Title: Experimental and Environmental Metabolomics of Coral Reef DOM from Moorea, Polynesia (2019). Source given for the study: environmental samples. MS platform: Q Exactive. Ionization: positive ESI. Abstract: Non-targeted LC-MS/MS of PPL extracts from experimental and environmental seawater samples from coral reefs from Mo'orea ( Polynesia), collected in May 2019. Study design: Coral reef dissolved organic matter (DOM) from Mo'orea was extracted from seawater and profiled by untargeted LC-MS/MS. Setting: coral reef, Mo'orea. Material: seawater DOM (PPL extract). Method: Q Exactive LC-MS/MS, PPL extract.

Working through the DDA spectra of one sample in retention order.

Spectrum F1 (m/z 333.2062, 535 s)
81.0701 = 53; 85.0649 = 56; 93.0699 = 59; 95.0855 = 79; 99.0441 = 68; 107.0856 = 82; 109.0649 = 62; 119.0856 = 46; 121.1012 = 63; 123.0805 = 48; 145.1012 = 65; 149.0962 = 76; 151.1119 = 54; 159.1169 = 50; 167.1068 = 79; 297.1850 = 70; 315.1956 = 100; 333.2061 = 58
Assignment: The ion is C20H29O4+.
Assigned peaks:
  333.2061 C20H29O4+ (precursor)
  315.1956 C20H27O3+ (H2O lost)
  297.1850 C20H25O2+ (2 H2O lost)
  159.1169 C12H15+
  151.1119 C10H15O+
  119.0856 C9H11+
  109.0649 C7H9O+
  107.0856 C8H11+
  99.0441 C5H7O2+
  95.0855 C7H11+
  93.0699 C7H9+
  85.0649 C5H9O+
  81.0701 C6H9+

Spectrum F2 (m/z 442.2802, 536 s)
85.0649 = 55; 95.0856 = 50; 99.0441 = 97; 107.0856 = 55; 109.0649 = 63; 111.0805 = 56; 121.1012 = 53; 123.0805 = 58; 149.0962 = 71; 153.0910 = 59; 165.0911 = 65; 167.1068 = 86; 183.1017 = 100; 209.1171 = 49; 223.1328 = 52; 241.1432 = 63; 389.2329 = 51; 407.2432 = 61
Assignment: C23H40NO7+; most likely C23H36O7 as [M+NH4]+. No structure assigned.
Assigned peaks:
  407.2432 C23H35O6+ (H2O + NH3 lost)
  389.2329 C23H33O5+ (2 H2O + NH3 lost)
  241.1432 C13H21O4+
  223.1328 C13H19O3+
  209.1171 C12H17O3+
  183.1017 C10H15O3+
  111.0805 C7H11O+
  109.0649 C7H9O+
  107.0856 C8H11+
  99.0441 C5H7O2+
  95.0856 C7H11+
  85.0649 C5H9O+

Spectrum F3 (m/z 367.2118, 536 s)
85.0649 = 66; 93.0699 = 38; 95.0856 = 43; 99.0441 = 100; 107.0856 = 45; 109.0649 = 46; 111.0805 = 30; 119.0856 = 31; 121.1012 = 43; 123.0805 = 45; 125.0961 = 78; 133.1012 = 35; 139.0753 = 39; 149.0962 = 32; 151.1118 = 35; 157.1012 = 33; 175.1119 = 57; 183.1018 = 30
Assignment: The ion is C20H31O6+.
Assigned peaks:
  183.1018 C10H15O3+
  175.1119 C12H15O+
  157.1012 C12H13+
  151.1118 C10H15O+
  119.0856 C9H11+
  111.0805 C7H11O+
  109.0649 C7H9O+
  107.0856 C8H11+
  99.0441 C5H7O2+
  95.0856 C7H11+
  93.0699 C7H9+
  85.0649 C5H9O+

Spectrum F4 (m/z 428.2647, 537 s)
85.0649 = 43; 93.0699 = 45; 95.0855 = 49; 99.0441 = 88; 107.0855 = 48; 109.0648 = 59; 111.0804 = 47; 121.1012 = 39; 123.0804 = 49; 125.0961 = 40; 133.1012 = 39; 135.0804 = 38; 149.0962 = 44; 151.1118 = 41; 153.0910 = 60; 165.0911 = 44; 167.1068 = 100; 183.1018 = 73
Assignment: C22H38NO7+; most likely C22H34O7 as [M+NH4]+. No structure assigned.
Assigned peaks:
  183.1018 C10H15O3+
  151.1118 C10H15O+
  111.0804 C7H11O+
  109.0648 C7H9O+
  107.0855 C8H11+
  99.0441 C5H7O2+
  95.0855 C7H11+
  93.0699 C7H9+
  85.0649 C5H9O+

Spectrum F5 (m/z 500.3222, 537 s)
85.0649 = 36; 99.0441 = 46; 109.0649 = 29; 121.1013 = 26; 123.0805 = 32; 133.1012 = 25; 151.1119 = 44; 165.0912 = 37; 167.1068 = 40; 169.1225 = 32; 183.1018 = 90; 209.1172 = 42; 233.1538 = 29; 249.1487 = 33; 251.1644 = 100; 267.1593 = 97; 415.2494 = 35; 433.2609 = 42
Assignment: C26H46NO8+; most likely C26H42O8 as [M+NH4]+. No structure assigned.
Assigned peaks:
  415.2494 C25H35O5+ (CH11NO3 lost)
  267.1593 C15H23O4+
  251.1644 C15H23O3+
  249.1487 C15H21O3+
  233.1538 C15H21O2+
  209.1172 C12H17O3+
  183.1018 C10H15O3+
  169.1225 C10H17O2+
  151.1119 C10H15O+
  109.0649 C7H9O+
  99.0441 C5H7O2+
  85.0649 C5H9O+
